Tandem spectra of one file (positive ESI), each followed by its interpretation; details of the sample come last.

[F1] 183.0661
53.0394;5 [C4H5+] 55.9351;14 56.9356;5 69.0342;7 [C4H5O+] 72.9377;8 89.9402;4 90.9482;7 95.0496;23 [C6H7O+] 104.9638;4 105.0338;100 [C7H5O+] 105.9352;18 106.9355;11 118.9432;4 118.9803;5 123.0442;25 [C7H7O2+] 123.9452;9 124.9457;4 136.9725;14 137.0599;7 [C8H9O2+] 139.0758;4 [C8H11O2+] 140.0468;6 143.0020;4 148.0393;28 149.9613;6 150.9628;15 151.0391;5 [C8H7O3+] 154.9074;4 155.0705;7 [C8H11O3+] 165.0551;6 [C9H9O3+] 166.0500;49 168.9255;5 168.9743;9 183.0650;25 [precursor]
ID: The ion is C9H11O4+. Observed at 4.2 min. CE 40.

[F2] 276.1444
55.9351;12 69.0341;11 [C4H5O+] 72.9377;24 85.0287;8 [C4H5O2+] 86.0969;31 [C5H12N+] 87.0322;12 88.0397;23 [C3H6NO2+] 97.0287;14 [C5H5O2+] 98.0969;10 [C6H12N+] 112.0397;7 [C5H6NO2+] 114.0918;8 [C6H12NO+] 127.0393;11 [C6H7O3+] 128.1072;12 [C7H14NO+] 132.1020;22 [C6H14NO2+] 132.9580;8 143.0576;11 144.1016;9 [C7H14NO2+] 161.0686;9 190.8736;16 191.8823;8 206.8674;8 208.8842;43 210.1125;7 [C11H16NO3+] 212.1279;17 [C11H18NO3+] 215.8218;48 218.8692;18 220.8842;15 226.8941;7 230.1393;56 [C11H20NO4+] 234.9914;7 236.8785;14 248.1487;10 248.8781;14 248.9395;7 258.1331;48 [C12H20NO5+] 276.1444;100 [precursor]
ID: The ion is C12H22NO6+. Class: Carboxylic acids and derivatives. Observed at 4.2 min. CE 40.

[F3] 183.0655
53.0393;6 [C4H5+] 55.9352;13 56.9355;6 57.0340;4 [C3H5O+] 69.0340;6 [C4H5O+] 72.9376;6 85.0292;5 [C4H5O2+] 90.9480;8 95.0496;25 [C6H7O+] 105.0339;100 [C7H5O+] 105.9350;25 106.9358;11 118.9797;5 123.0443;25 [C7H7O2+] 123.9455;9 124.9455;7 136.9724;11 137.0594;8 [C8H9O2+] 139.0751;6 [C8H11O2+] 140.0466;6 140.9486;5 143.0023;5 148.0386;5 149.9608;6 150.9628;16 155.0700;8 [C8H11O3+] 165.0545;7 [C9H9O3+] 166.0503;8 168.9247;4 168.9537;5 168.9739;11 183.0644;26 [precursor]
ID: The ion is C9H11O4+. Observed at 4.4 min. CE 40.

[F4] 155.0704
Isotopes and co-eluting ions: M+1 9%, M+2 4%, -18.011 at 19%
53.0394;14 [C4H5+] 60.9388;9 65.0393;4 [C5H5+] 67.0550;8 [C5H7+] 90.9038;5 90.9483;6 93.9362;10 94.9440;6 95.0495;100 [C6H7O+] 105.0450;5 106.9439;29 108.9595;20 113.0191;11 118.9430;4 122.9388;4 123.0442;89 [C7H7O2+] 125.0236;7 [C6H5O3+] 127.0392;11 [C6H7O3+] 140.0468;41 [C7H8O3+•] 140.9502;5 141.0138;5 155.0702;23 [precursor]
ID: The ion is C8H11O3+. May be an in-source fragment. Observed at 4.3 min. CE 40.

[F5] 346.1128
92.0891;16 118.9554;16 148.0401;40 [C8H6NO2+] 166.0502;71 [C8H8NO3+] 184.0609;100 [C8H10NO4+] 300.9553;82
ID: Likely formula C14H19NO9 ([M+H]+, ion C14H20NO9+). Observed at 4.4 min. CE 40.

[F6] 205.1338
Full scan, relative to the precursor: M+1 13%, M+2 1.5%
58.0658;25 [C3H8N+] 190.9967;1 205.1334;100 [precursor]
ID: Likely formula C12H16N2O ([M+H]+, ion C12H17N2O+). Observed at 4.3 min. CE 40.
Ranked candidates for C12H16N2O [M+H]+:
  N-Methylcytisine, CN1CC2CC(C1)c1cccc(=O)n1C2: 49%
  something else: 51%

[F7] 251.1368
55.9352;4 72.9377;10 84.9602;10 88.0761;6 [C4H10NO+] 136.0618;87 167.0860;5 190.8726;11 192.0650;5 195.0805;4 208.8841;24 208.9592;6 218.8682;5 220.8839;10 223.0757;6 226.8946;8 232.9259;4 236.8791;9 236.9480;4 237.9072;5 251.1371;100 [precursor]
ID: The ion is C11H20N2NaO3+. Another ion of the same compound would help confirm this. Observed at 4.2 min. CE 40.

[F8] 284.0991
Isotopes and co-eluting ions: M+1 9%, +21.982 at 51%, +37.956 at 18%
152.0567;100 [C5H6N5O+] 213.8281;9
ID: Likely formula C10H13N5O5 ([M+H]+, ion C10H14N5O5+). Observed at 4.2 min. CE 40.
Ranked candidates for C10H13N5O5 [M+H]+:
  Guanosine, Nc1nc2c(ncn2C2OC(CO)C(O)C2O)c(=O)[nH]1: 37%
  something else: 63%

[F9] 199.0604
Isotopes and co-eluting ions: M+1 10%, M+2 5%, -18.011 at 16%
74.0970;4 95.0495;19 [C6H7O+] 123.0442;15 [C7H7O2+] 125.0235;9 [C6H5O3+] 140.0466;100 [C7H8O3+•] 155.0702;27 [C8H11O3+] 159.0131;7 181.0495;6 [C9H9O4+] 184.9693;4 199.0599;5 [precursor]
ID: Level 2: Syringic acid | C9H10O5 | [M+H]+ | COc1cc(C(=O)O)cc(OC)c1O. (Benzene and substituted derivatives). Observed at 4.2 min. CE 40.

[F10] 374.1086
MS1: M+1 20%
106.0288;16 [C6H4NO+] 124.0394;92 [C6H6NO2+] 149.0105;10 180.0668;26 [C9H10NO3+] 198.0764;100 [C9H12NO4+] 241.8556;11 300.9556;22 352.8108;10 374.1089;25 [precursor]
ID: Likely formula C15H19NO10 ([M+H]+, ion C15H20NO10+). Class: Organooxygen compounds. Observed at 4.1 min. CE 40.
Ranked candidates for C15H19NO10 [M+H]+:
  O=C(OCC(O)COC1OC(C(=O)O)C(O)C(O)C1O)c1cccnc1 (in silico): 15%
  O=C(OCC(CO)OC1OC(C(=O)O)C(O)C(O)C1O)c1cccnc1 (in silico): 6%
  something else: 79%

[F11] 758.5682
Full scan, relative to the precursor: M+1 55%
53.0303;11 59.8869;11 69.9165;13 97.0057;13 [CH6O3P+] 124.9999;25 [C2H6O4P+] 127.1658;13 184.0736;80 [C5H15NO4P+] 215.2664;100 300.9629;47 456.5450;14 472.4261;15
ID: Level 3: PC 34:2 | C42H80NO8P | [M+H]+. Observed at 4.3 min. CE 40.

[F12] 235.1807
58.0660;4 [C3H8N+] 72.0814;30 [C4H10N+] 86.0970;100 [C5H12N+] 88.0763;5 [C4H10NO+] 146.0598;7 160.0757;17 220.9073;8 235.1802;37 [precursor]
ID: Likely formula C14H22N2O ([M+H]+, ion C14H23N2O+). Class: Carboxylic acids and derivatives. Observed at 4.3 min. CE 40.

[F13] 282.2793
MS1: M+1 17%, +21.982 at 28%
55.0550;16 [C4H7+] 57.0707;19 [C4H9+] 67.0547;5 [C5H7+] 69.0706;29 [C5H9+] 71.0861;11 [C5H11+] 81.0703;10 [C6H9+] 83.0860;22 [C6H11+] 86.0605;4 [C4H8NO+] 95.0862;11 [C7H11+] 97.0649;6 [C6H9O+] 97.1015;18 [C7H13+] 100.0758;6 [C5H10NO+] 107.0858;5 [C8H11+] 109.1014;8 [C8H13+] 111.0809;6 [C7H11O+] 111.1171;8 [C8H15+] 114.0913;8 [C6H12NO+] 121.1013;7 [C9H13+] 125.0958;5 [C8H13O+] 128.1066;5 [C7H14NO+] 134.0967;4 135.1167;9 [C10H15+] 142.1222;4 [C8H16NO+] 149.1324;6 [C11H17+] 180.8886;7 197.8919;11 208.8837;8 215.9012;5 217.1736;18 226.8943;4 247.2427;13 [C18H31+] 253.8810;16 263.9048;8 265.2532;20 [C18H33O+] 267.8979;4 282.2793;100 [precursor]
ID: The ion is C18H36NO+. Class: Fatty Acyls. Observed at 4.3 min. CE 40.

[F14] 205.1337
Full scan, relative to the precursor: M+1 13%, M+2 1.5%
58.0658;26 [C3H8N+] 205.1333;100 [precursor]
ID: Likely formula C12H16N2O ([M+H]+, ion C12H17N2O+). Observed at 4.2 min. CE 40.
Ranked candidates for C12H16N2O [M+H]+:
  N-Methylcytisine, CN1CC2CC(C1)c1cccc(=O)n1C2: 49%
  something else: 51%

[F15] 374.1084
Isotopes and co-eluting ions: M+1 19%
57.9176;7 106.0293;13 [C6H4NO+] 113.0236;8 [C5H5O3+] 124.0393;100 [C6H6NO2+] 137.9655;7 180.0658;23 [C9H10NO3+] 198.0761;74 [C9H12NO4+] 219.9400;36 300.9630;12 374.1101;14 [precursor]
ID: Likely formula C15H19NO10 ([M+H]+, ion C15H20NO10+). Class: Organooxygen compounds. Observed at 4.3 min. CE 40.
Ranked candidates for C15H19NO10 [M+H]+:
  O=C(OCC(O)COC1OC(C(=O)O)C(O)C(O)C1O)c1cccnc1 (in silico): 15%
  O=C(OCC(CO)OC1OC(C(=O)O)C(O)C(O)C1O)c1cccnc1 (in silico): 6%
  something else: 79%

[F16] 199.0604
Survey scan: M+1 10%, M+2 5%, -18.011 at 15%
74.0971;5 95.0496;20 [C6H7O+] 123.0443;15 [C7H7O2+] 125.0236;9 [C6H5O3+] 140.0466;100 [C7H8O3+•] 155.0703;28 [C8H11O3+] 159.0132;7 181.0496;6 [C9H9O4+] 199.0601;5 [precursor]
ID: Putatively Syringic acid (C9H10O5, [M+H]+): COc1cc(C(=O)O)cc(OC)c1O. Compound class: Benzenoids > Benzene and substituted derivatives. Observed at 4.4 min. CE 40.

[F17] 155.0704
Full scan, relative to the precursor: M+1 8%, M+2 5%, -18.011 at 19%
53.0393;13 [C4H5+] 60.9387;8 67.0549;9 [C5H7+] 90.9037;6 90.9482;6 93.9361;11 94.9439;5 95.0495;100 [C6H7O+] 105.0450;4 106.9438;29 108.9594;20 113.0190;11 123.0441;89 [C7H7O2+] 124.9542;5 125.0235;7 [C6H5O3+] 127.0391;10 [C6H7O3+] 140.0467;39 [C7H8O3+•] 140.9502;5 141.0137;5 155.0699;20 [precursor]
ID: The ion is C8H11O3+. May be an in-source fragment. Observed at 4.4 min. CE 40.

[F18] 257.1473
55.0551;6 [C4H7+] 55.9350;10 57.0706;12 [C4H9+] 69.0707;7 [C5H9+] 71.0861;7 [C5H11+] 84.0812;6 [C5H10N+] 84.9601;12 96.0790;4 [C4H11NNa+] 108.0445;7 [C6H6NO+] 125.0708;4 [C6H9N2O+] 129.1025;6 [C6H13N2O+] 130.9818;6 140.0682;100 [C5H11NNaO2+] 183.9123;9 185.9281;5 200.9187;12 201.9201;6 203.8836;7 216.8923;5 220.0995;8 220.1242;10 229.9235;5 238.8788;5 240.0863;9 242.9209;5 257.1490;11 [precursor]
ID: The ion is C10H22N2NaO4+. Observed at 4.4 min. CE 40.

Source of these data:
Species: Triticum aestivum
MS platform: Thermo Q Exactive HF-X Orbitrap
Method: positive polarity, C18
Strain: Zhengmai 7698
Extract: 80% methanol
Material: grain
Run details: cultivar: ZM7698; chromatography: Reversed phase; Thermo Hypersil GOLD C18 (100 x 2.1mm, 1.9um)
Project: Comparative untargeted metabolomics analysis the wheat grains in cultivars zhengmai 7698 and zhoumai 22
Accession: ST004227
